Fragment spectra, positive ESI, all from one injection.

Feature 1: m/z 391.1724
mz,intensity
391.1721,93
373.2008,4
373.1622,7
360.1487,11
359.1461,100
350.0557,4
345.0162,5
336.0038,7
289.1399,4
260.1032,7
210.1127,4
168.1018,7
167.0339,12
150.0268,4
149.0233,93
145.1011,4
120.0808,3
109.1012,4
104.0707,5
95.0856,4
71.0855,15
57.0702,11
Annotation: Likely formula C19H28O7 ([M+Na]+, ion C19H28NaO7+). (p = 0.96). Observed at 252 s.
Assigned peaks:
391.1721: precursor
373.1622: C19H26NaO6+ (loss of H2O)
359.1461: C18H24NaO6+ (loss of CH4O)
167.0339: C8H7O4+
149.0233: C8H5O3+
109.1012: C8H13+
95.0856: C7H11+
71.0855: C5H11+
57.0702: C4H9+

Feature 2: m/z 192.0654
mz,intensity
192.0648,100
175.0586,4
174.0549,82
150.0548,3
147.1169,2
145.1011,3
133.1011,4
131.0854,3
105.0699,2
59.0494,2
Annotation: Ion formula C10H10NO3+; adduct and structure open. (p = 1.00). Observed at 255 s.
Assigned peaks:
192.0648: precursor
174.0549: C10H8NO2+ (loss of H2O)

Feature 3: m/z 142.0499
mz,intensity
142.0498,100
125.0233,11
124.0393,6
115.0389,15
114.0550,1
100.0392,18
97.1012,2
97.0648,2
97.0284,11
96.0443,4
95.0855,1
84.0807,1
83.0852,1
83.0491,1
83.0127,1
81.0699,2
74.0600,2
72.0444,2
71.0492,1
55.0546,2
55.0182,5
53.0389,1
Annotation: Ion formula C6H8NO3+; adduct and structure open. (p = 0.99). Observed at 256 s.
Assigned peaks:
142.0498: precursor
125.0233: C6H5O3+ (loss of NH3)
124.0393: C6H6NO2+ (loss of H2O)
115.0389: C5H7O3+ (loss of HCN)
114.0550: C5H8NO2+ (loss of CO)
100.0392: C4H6NO2+ (loss of C2H2O)
97.0284: C5H5O2+ (loss of CH3NO)
96.0443: C5H6NO+ (loss of CH2O2)
83.0491: C5H7O+ (loss of CHNO2)
83.0127: C4H3O2+ (loss of C2H5NO)
72.0444: C3H6NO+ (loss of C3H2O2)
71.0492: C4H7O+ (loss of C2HNO2)
55.0546: C4H7+ (loss of C2HNO3)
55.0182: C3H3O+ (loss of C3H5NO2)
53.0389: C4H5+ (loss of C2H3NO3)

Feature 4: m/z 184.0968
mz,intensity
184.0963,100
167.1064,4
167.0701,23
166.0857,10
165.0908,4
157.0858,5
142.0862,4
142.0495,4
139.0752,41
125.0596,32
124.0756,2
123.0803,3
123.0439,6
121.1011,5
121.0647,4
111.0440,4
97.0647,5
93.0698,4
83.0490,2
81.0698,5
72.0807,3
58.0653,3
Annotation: Likely formula C9H13NO3 ([M+H]+, ion C9H14NO3+). (p = 0.93). Observed at 257 s.
Ranked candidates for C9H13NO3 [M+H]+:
0.20 3-Aipta, CC(=O)C1=C(O)C(C(C)C)NC1=O
0.80 something else
Assigned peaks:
184.0963: precursor
167.0701: C9H11O3+ (loss of NH3)
166.0857: C9H12NO2+ (loss of H2O)
157.0858: C8H13O3+ (loss of HCN)
142.0862: C7H12NO2+ (loss of C2H2O)
142.0495: C6H8NO3+ (loss of C3H6)
139.0752: C8H11O2+ (loss of CH3NO)
125.0596: C7H9O2+ (loss of C2H5NO)
124.0756: C7H10NO+ (loss of C2H4O2)
123.0803: C8H11O+ (loss of CH3NO2)
123.0439: C7H7O2+ (loss of C2H7NO)
121.0647: C8H9O+ (loss of CH5NO2)
111.0440: C6H7O2+ (loss of C3H7NO)
97.0647: C6H9O+ (loss of C3H5NO2)
93.0698: C7H9+ (loss of C2H5NO3)
83.0490: C5H7O+
81.0698: C6H9+
72.0807: C4H10N+
58.0653: C3H8N+

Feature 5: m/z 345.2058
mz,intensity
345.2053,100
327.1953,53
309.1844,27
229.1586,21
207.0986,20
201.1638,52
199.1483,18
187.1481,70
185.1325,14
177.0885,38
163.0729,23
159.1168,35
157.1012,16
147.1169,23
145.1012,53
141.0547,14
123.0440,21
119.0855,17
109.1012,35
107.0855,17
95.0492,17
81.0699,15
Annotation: Ion formula C21H29O4+; adduct and structure open. (p = 1.00). Observed at 260 s.
Assigned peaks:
345.2053: precursor
327.1953: C21H27O3+ (loss of H2O)
309.1844: C21H25O2+ (loss of 2 H2O)
229.1586: C16H21O+
201.1638: C15H21+
199.1483: C15H19+
187.1481: C14H19+
185.1325: C14H17+
159.1168: C12H15+
157.1012: C12H13+
147.1169: C11H15+
145.1012: C11H13+
141.0547: C7H9O3+
123.0440: C7H7O2+
119.0855: C9H11+
109.1012: C8H13+
107.0855: C8H11+
95.0492: C6H7O+
81.0699: C6H9+

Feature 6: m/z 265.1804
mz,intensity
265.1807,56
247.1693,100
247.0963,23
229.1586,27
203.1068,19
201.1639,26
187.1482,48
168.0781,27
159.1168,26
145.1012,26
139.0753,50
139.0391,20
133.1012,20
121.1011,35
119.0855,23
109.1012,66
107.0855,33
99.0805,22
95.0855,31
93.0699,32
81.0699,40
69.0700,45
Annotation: Ion formula C16H25O3+; adduct and structure open. (p = 1.00). Observed at 261 s.
Assigned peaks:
265.1807: precursor
247.1693: C16H23O2+ (loss of H2O)
229.1586: C16H21O+ (loss of 2 H2O)
203.1068: C13H15O2+ (loss of C3H10O)
201.1639: C15H21+ (loss of CH2O2 + H2O)
187.1482: C14H19+ (loss of C2H6O3)
168.0781: C9H12O3+•
159.1168: C12H15+
145.1012: C11H13+
139.0753: C8H11O2+
139.0391: C7H7O3+
133.1012: C10H13+
119.0855: C9H11+
109.1012: C8H13+
107.0855: C8H11+
99.0805: C6H11O+
95.0855: C7H11+
93.0699: C7H9+
81.0699: C6H9+
69.0700: C5H9+

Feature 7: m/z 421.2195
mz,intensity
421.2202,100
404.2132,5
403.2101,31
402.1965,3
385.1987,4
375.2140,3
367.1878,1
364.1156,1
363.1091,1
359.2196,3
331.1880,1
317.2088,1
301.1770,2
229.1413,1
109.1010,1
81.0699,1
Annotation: Likely formula C21H34O7 ([M+Na]+, ion C21H34NaO7+). (p = 0.97). Observed at 262 s.
Assigned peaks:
421.2202: precursor
403.2101: C21H32NaO6+ (loss of H2O)
375.2140: C20H32NaO5+ (loss of CH2O2)
359.2196: C20H32NaO4+ (loss of CH2O3)
331.1880: C18H28NaO4+ (loss of C3H6O3)
301.1770: C17H26NaO3+

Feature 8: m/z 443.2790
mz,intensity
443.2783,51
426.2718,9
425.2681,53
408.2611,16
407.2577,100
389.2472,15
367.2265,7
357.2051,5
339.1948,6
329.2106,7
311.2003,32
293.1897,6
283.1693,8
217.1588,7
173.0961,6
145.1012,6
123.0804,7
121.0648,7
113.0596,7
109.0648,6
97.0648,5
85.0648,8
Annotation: Ion formula C27H39O5+; adduct and structure open. (p = 1.00). Observed at 262 s.
Assigned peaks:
443.2783: precursor
425.2681: C27H37O4+ (loss of H2O)
407.2577: C27H35O3+ (loss of 2 H2O)
389.2472: C27H33O2+ (loss of 3 H2O)
367.2265: C24H31O3+ (loss of C3H8O2)
357.2051: C22H29O4+ (loss of C5H10O)
339.1948: C22H27O3+
329.2106: C21H29O3+
311.2003: C21H27O2+
293.1897: C21H25O+
283.1693: C19H23O2+
217.1588: C15H21O+
173.0961: C12H13O+
145.1012: C11H13+
123.0804: C8H11O+
121.0648: C8H9O+
113.0596: C6H9O2+
109.0648: C7H9O+
97.0648: C6H9O+
85.0648: C5H9O+

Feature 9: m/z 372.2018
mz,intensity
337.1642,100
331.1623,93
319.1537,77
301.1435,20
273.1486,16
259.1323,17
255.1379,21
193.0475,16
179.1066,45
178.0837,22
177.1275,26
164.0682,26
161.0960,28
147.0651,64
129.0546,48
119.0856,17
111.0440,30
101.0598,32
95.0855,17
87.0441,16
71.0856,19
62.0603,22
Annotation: Ion formula C18H30NO7+; adduct and structure open. (p = 0.99). Observed at 263 s.
Assigned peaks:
337.1642: C18H25O6+ (loss of H2O + NH3)
331.1623: C15H25NO7+•
319.1537: C18H23O5+ (loss of 2 H2O + NH3)
301.1435: C18H21O4+ (loss of H9NO3)
273.1486: C17H21O3+ (loss of CH9NO4)
259.1323: C16H19O3+
255.1379: C17H19O2+
179.1066: C11H15O2+
177.1275: C12H17O+
161.0960: C11H13O+
147.0651: C6H11O4+
129.0546: C6H9O3+
119.0856: C9H11+
111.0440: C6H7O2+
101.0598: C5H9O2+
95.0855: C7H11+
87.0441: C4H7O2+
71.0856: C5H11+

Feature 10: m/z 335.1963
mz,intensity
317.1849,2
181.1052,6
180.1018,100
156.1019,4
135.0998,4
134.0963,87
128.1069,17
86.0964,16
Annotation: Ion formula C18H27N2O4+; adduct and structure open. Class: Carboxylic acids and derivatives. (p = 1.00). Observed at 264 s.
Assigned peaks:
180.1018: C10H14NO2+
156.1019: C8H14NO2+
134.0963: C9H12N+
128.1069: C7H14NO+
86.0964: C5H12N+

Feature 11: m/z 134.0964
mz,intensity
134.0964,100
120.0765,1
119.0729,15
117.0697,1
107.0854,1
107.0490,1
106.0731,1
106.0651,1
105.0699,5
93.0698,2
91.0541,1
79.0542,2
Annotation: Ion formula C9H12N+; adduct and structure open. Possibly formed in the source. (p = 1.00). Observed at 264 s.
Assigned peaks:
134.0964: precursor
119.0729: C8H9N+•
117.0697: C9H9+ (loss of NH3)
107.0854: C8H11+ (loss of HCN)
105.0699: C8H9+ (loss of CH3N)
93.0698: C7H9+ (loss of C2H3N)
91.0541: C7H7+ (loss of C2H5N)
79.0542: C6H7+ (loss of C3H5N)

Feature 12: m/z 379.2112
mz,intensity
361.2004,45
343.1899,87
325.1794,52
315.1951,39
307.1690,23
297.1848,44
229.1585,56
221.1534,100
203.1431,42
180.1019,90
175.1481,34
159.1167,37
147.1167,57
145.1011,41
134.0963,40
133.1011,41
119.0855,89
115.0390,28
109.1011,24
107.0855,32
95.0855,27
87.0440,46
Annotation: Ion formula C21H31O6+; adduct and structure open. (p = 1.00). Observed at 266 s.
Ranked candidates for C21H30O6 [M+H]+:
0.07 Tricycloalterfurene F, CC(=CC1CC2(C)OC3=C(CC2O1)C(=O)C(O)CC3)CCCC(C)C(=O)O
0.03 Tricycloalterfurene E, CC(=CC1CC2(C)OC3=C(CC2O1)C(=O)CCC3O)CCCC(C)C(=O)O
0.90 something else
Assigned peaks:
361.2004: C21H29O5+ (loss of H2O)
343.1899: C21H27O4+ (loss of 2 H2O)
325.1794: C21H25O3+ (loss of 3 H2O)
315.1951: C20H27O3+ (loss of CH2O2 + H2O)
307.1690: C21H23O2+ (loss of H8O4)
297.1848: C20H25O2+ (loss of CH6O4)
229.1585: C16H21O+
221.1534: C14H21O2+
203.1431: C14H19O+
175.1481: C13H19+
159.1167: C12H15+
147.1167: C11H15+
145.1011: C11H13+
133.1011: C10H13+
119.0855: C9H11+
115.0390: C5H7O3+
109.1011: C8H13+
107.0855: C8H11+
95.0855: C7H11+
87.0440: C4H7O2+

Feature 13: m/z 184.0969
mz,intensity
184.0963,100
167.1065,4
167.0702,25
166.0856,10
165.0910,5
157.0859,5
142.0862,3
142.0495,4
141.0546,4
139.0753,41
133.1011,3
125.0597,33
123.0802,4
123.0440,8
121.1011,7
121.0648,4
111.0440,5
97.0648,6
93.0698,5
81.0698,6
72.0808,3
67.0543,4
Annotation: Ion formula C9H14NO3+; adduct and structure open. (p = 1.00). Observed at 268 s.
Assigned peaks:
184.0963: precursor
167.0702: C9H11O3+ (loss of NH3)
166.0856: C9H12NO2+ (loss of H2O)
157.0859: C8H13O3+ (loss of HCN)
142.0862: C7H12NO2+ (loss of C2H2O)
142.0495: C6H8NO3+ (loss of C3H6)
141.0546: C7H9O3+ (loss of C2H5N)
139.0753: C8H11O2+ (loss of CH3NO)
125.0597: C7H9O2+ (loss of C2H5NO)
123.0802: C8H11O+ (loss of CH3NO2)
123.0440: C7H7O2+ (loss of C2H7NO)
121.0648: C8H9O+ (loss of CH5NO2)
111.0440: C6H7O2+ (loss of C3H7NO)
97.0648: C6H9O+ (loss of C3H5NO2)
93.0698: C7H9+ (loss of C2H5NO3)
81.0698: C6H9+
72.0808: C4H10N+
67.0543: C5H7+

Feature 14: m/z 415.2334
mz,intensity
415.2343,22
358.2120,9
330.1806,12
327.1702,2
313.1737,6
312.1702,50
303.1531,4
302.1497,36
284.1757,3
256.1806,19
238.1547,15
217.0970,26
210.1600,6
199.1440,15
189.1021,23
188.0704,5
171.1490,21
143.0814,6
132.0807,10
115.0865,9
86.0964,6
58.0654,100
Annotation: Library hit: Tentoxin; C22H30N4O4; [M+H]+; CC(C)CC1NC(=O)C(C)N(C)C(=O)CNC(=O)C(=Cc2ccccc2)N(C)C1=O. Regioisomers cannot be ruled out by MS2. Belongs to Organic acids and derivatives / Carboxylic acids and derivatives. Observed at 269 s.
Assigned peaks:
415.2343: precursor
358.2120: C20H28N3O3+ (loss of C2H3NO)
330.1806: C18H24N3O3+ (loss of C4H7NO)
327.1702: C19H23N2O3+ (loss of C3H8N2O)
312.1702: C18H22N3O2+
302.1497: C16H20N3O3+
284.1757: C17H22N3O+
256.1806: C16H22N3+
238.1547: C12H20N3O2+
217.0970: C12H13N2O2+
210.1600: C11H20N3O+
199.1440: C10H19N2O2+
189.1021: C11H13N2O+
188.0704: C11H10NO2+
171.1490: C9H19N2O+
143.0814: C6H11N2O2+
132.0807: C9H10N+
115.0865: C5H11N2O+
86.0964: C5H12N+
58.0654: C3H8N+

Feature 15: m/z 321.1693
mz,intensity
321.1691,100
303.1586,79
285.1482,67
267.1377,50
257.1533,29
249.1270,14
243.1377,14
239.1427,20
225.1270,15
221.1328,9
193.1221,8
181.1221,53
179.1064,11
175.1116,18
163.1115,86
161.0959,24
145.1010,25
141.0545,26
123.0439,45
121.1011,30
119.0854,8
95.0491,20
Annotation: Ion formula C18H25O5+; adduct and structure open. (p = 1.00). Observed at 269 s.
Assigned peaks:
321.1691: precursor
303.1586: C18H23O4+ (loss of H2O)
285.1482: C18H21O3+ (loss of 2 H2O)
267.1377: C18H19O2+ (loss of 3 H2O)
257.1533: C17H21O2+ (loss of CH2O2 + H2O)
249.1270: C18H17O+ (loss of H8O4)
243.1377: C16H19O2+ (loss of C2H6O3)
239.1427: C17H19O+ (loss of CH6O4)
225.1270: C16H17O+ (loss of C2H8O4)
221.1328: C17H17+
193.1221: C12H17O2+
181.1221: C11H17O2+
179.1064: C11H15O2+
175.1116: C12H15O+
163.1115: C11H15O+
161.0959: C11H13O+
145.1010: C11H13+
141.0545: C7H9O3+
123.0439: C7H7O2+
119.0854: C9H11+
95.0491: C6H7O+

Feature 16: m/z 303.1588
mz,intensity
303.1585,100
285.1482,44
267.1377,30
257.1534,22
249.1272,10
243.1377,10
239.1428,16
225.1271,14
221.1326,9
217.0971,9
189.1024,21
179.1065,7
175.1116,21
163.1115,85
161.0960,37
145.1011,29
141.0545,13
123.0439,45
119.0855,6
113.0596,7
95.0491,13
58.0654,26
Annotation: Ion formula C18H23O4+; adduct and structure open. (p = 1.00). Observed at 270 s.
Assigned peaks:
303.1585: precursor
285.1482: C18H21O3+ (loss of H2O)
267.1377: C18H19O2+ (loss of 2 H2O)
257.1534: C17H21O2+ (loss of CH2O2)
249.1272: C18H17O+ (loss of 3 H2O)
243.1377: C16H19O2+ (loss of C2H4O2)
239.1428: C17H19O+ (loss of CH2O2 + H2O)
225.1271: C16H17O+ (loss of C2H6O3)
221.1326: C17H17+ (loss of CH6O4)
179.1065: C11H15O2+
175.1116: C12H15O+
163.1115: C11H15O+
161.0960: C11H13O+
145.1011: C11H13+
141.0545: C7H9O3+
123.0439: C7H7O2+
119.0855: C9H11+
113.0596: C6H9O2+
95.0491: C6H7O+

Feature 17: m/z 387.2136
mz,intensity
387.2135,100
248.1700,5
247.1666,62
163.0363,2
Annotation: Likely formula C21H32O5 ([M+Na]+, ion C21H32NaO5+). (p = 0.98). Observed at 271 s.
Ranked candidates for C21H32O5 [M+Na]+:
0.22 Talarolutin B, CC1CC(=O)C2=C(O1)OC1(C)CCC3C(C)(C)C(O)CC(O)C3(C)C1C2
0.11 Tricycloalternarene 6a, CC(CCC(O)C(C)(C)O)C1=CCC2(C)OC3=C(CC12)C(=O)CCC3O
0.11 Tricycloalternarene E, CC(CO)CCCC(C)C1=CCC2(C)OC3=C(CC12O)C(=O)C(O)CC3
0.08 Tricycloalternarene 6b, CC(CCC(O)C(C)(C)O)C1=CCC2(C)OC3=C(CC12)C(=O)C(O)CC3
0.48 something else
Assigned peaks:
387.2135: precursor
247.1666: C14H24NaO2+

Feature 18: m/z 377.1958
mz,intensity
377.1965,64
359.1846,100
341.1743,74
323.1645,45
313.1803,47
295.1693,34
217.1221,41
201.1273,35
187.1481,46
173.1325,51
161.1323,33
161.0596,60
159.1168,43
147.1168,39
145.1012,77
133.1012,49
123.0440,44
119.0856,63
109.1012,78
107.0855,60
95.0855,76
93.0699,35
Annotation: Ion formula C21H29O6+; adduct and structure open. (p = 1.00). Observed at 277 s.
Assigned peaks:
377.1965: precursor
359.1846: C21H27O5+ (loss of H2O)
341.1743: C21H25O4+ (loss of 2 H2O)
323.1645: C21H23O3+ (loss of 3 H2O)
313.1803: C20H25O3+ (loss of CH2O2 + H2O)
295.1693: C20H23O2+ (loss of CH6O4)
217.1221: C14H17O2+
201.1273: C14H17O+
187.1481: C14H19+
173.1325: C13H17+
161.1323: C12H17+
161.0596: C10H9O2+
159.1168: C12H15+
147.1168: C11H15+
145.1012: C11H13+
133.1012: C10H13+
123.0440: C7H7O2+
119.0856: C9H11+
109.1012: C8H13+
107.0855: C8H11+
95.0855: C7H11+
93.0699: C7H9+

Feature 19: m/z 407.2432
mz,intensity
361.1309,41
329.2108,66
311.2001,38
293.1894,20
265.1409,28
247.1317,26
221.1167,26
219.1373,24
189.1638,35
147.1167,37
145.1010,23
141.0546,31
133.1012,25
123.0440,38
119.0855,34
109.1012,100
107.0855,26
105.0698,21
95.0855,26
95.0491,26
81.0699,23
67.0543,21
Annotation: Likely formula C23H34O6 ([M+H]+, ion C23H35O6+). (p = 0.96). Observed at 278 s.
Assigned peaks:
329.2108: C21H29O3+ (loss of C2H6O3)
311.2001: C21H27O2+ (loss of C2H8O4)
293.1894: C21H25O+
221.1167: C13H17O3+
219.1373: C14H19O2+
189.1638: C14H21+
147.1167: C11H15+
145.1010: C11H13+
141.0546: C7H9O3+
133.1012: C10H13+
123.0440: C7H7O2+
119.0855: C9H11+
109.1012: C8H13+
107.0855: C8H11+
105.0698: C8H9+
95.0855: C7H11+
95.0491: C6H7O+
81.0699: C6H9+
67.0543: C5H7+

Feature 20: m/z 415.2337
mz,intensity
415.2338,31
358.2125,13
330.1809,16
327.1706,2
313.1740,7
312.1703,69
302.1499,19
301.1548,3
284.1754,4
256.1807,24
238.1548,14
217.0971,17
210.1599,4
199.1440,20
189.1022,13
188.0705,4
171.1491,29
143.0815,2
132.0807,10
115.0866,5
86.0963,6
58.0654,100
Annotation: C22H30N4O4, seen as [M+H]+. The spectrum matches Tentoxin, C1(=O)NCC(=O)N(C)C(C)C(=O)NC(CC(C)C)C(=O)N(C)C1=Cc1ccccc1 (MSI level 2). Isomers are not excluded. Belongs to Organic acids and derivatives / Carboxylic acids and derivatives. Observed at 280 s.
Assigned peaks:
415.2338: precursor
358.2125: C20H28N3O3+ (loss of C2H3NO)
330.1809: C18H24N3O3+ (loss of C4H7NO)
327.1706: C19H23N2O3+ (loss of C3H8N2O)
312.1703: C18H22N3O2+
302.1499: C16H20N3O3+
301.1548: C17H21N2O3+
284.1754: C17H22N3O+
256.1807: C16H22N3+
238.1548: C12H20N3O2+
217.0971: C12H13N2O2+
210.1599: C11H20N3O+
199.1440: C10H19N2O2+
189.1022: C11H13N2O+
188.0705: C11H10NO2+
171.1491: C9H19N2O+
143.0815: C6H11N2O2+
132.0807: C9H10N+
115.0866: C5H11N2O+
86.0963: C5H12N+
58.0654: C3H8N+

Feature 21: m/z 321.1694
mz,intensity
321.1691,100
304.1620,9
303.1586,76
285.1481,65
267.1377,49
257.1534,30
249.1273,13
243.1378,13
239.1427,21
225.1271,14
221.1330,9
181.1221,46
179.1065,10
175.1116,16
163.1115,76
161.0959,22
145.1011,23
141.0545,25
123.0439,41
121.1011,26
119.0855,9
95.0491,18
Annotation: Likely formula C18H24O5 ([M+H]+, ion C18H25O5+). (p = 0.97). Observed at 280 s.
Ranked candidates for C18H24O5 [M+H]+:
0.04 CC12CCC3C(CCC4(O)C(O)C(=O)C=CC34O)C1CCC2=O
0.03 Tricycloalternarene L, CC(CCC(=O)O)C1=CCC2(C)OC3=C(CC12)C(=O)CCC3O
0.03 Tricycloalternarene a, CC(CCC(=O)O)C1=CCC2(C)OC3=C(CC12)C(=O)C(O)CC3
0.90 something else
Assigned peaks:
321.1691: precursor
303.1586: C18H23O4+ (loss of H2O)
285.1481: C18H21O3+ (loss of 2 H2O)
267.1377: C18H19O2+ (loss of 3 H2O)
257.1534: C17H21O2+ (loss of CH2O2 + H2O)
249.1273: C18H17O+ (loss of H8O4)
243.1378: C16H19O2+ (loss of C2H6O3)
239.1427: C17H19O+ (loss of CH6O4)
225.1271: C16H17O+ (loss of C2H8O4)
221.1330: C17H17+
181.1221: C11H17O2+
179.1065: C11H15O2+
175.1116: C12H15O+
163.1115: C11H15O+
161.0959: C11H13O+
145.1011: C11H13+
141.0545: C7H9O3+
123.0439: C7H7O2+
119.0855: C9H11+
95.0491: C6H7O+

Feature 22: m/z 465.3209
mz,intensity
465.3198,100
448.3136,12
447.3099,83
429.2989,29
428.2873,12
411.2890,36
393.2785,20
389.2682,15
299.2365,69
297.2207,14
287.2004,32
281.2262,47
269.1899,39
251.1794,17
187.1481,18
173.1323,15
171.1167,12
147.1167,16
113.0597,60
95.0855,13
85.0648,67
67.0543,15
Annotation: Ion formula C27H45O6+; adduct and structure open. Class: Steroids and steroid derivatives. (p = 1.00). Observed at 281 s.
Assigned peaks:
465.3198: precursor
447.3099: C27H43O5+ (loss of H2O)
429.2989: C27H41O4+ (loss of 2 H2O)
411.2890: C27H39O3+ (loss of 3 H2O)
393.2785: C27H37O2+ (loss of H8O4)
389.2682: C24H37O4+ (loss of C3H8O2)
299.2365: C21H31O+
287.2004: C19H27O2+
251.1794: C19H23+
187.1481: C14H19+
173.1323: C13H17+
171.1167: C13H15+
147.1167: C11H15+
113.0597: C6H9O2+
95.0855: C7H11+
85.0648: C5H9O+
67.0543: C5H7+

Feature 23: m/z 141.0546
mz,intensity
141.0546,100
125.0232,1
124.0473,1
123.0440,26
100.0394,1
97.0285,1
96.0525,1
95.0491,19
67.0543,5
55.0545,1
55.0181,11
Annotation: Ion formula C7H9O3+; adduct and structure open. (p = 1.00). Observed at 282 s.
Assigned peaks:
141.0546: precursor
123.0440: C7H7O2+ (loss of H2O)
95.0491: C6H7O+ (loss of CH2O2)
67.0543: C5H7+ (loss of C2H2O3)
55.0181: C3H3O+ (loss of C4H6O2)

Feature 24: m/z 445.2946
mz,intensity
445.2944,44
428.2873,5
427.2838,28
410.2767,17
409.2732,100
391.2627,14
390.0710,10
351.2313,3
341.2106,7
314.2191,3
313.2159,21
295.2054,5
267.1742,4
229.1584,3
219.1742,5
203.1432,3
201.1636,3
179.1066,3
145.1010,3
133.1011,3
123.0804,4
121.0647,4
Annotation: Ion formula C27H41O5+; adduct and structure open. (p = 1.00). Observed at 284 s.
Assigned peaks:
445.2944: precursor
427.2838: C27H39O4+ (loss of H2O)
409.2732: C27H37O3+ (loss of 2 H2O)
391.2627: C27H35O2+ (loss of 3 H2O)
341.2106: C22H29O3+
313.2159: C21H29O2+
295.2054: C21H27O+
219.1742: C15H23O+
123.0804: C8H11O+

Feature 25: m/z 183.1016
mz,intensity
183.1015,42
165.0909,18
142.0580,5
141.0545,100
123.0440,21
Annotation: Likely formula C10H14O3 ([M+H]+, ion C10H15O3+). (p = 0.97). Observed at 285 s.
Ranked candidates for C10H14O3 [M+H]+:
0.06 CC1CCC2=C(CC(O)CC2=O)O1 (in silico)
0.06 CC1CCC2=C(O1)C(O)CCC2=O (in silico)
0.03 CC(C)C1CC2=C(OCCO2)C1=O
0.03 Phomopone A, CC1CCC2=C(CCC(O)C2=O)O1
0.03 CC1CC(O)C2=C(CCCC2=O)O1 (in silico)
0.79 something else
Assigned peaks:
183.1015: precursor
165.0909: C10H13O2+ (loss of H2O)
141.0545: C7H9O3+ (loss of C3H6)
123.0440: C7H7O2+ (loss of C3H8O)

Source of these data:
Species: Alternaria
Instrument: Q Exactive
Preparation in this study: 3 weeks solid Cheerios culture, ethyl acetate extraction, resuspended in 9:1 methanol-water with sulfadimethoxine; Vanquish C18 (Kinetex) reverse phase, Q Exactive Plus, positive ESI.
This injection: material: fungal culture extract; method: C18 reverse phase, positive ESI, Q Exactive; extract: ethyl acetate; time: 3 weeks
Dataset: Chemical and Genetic Fungal Diversity
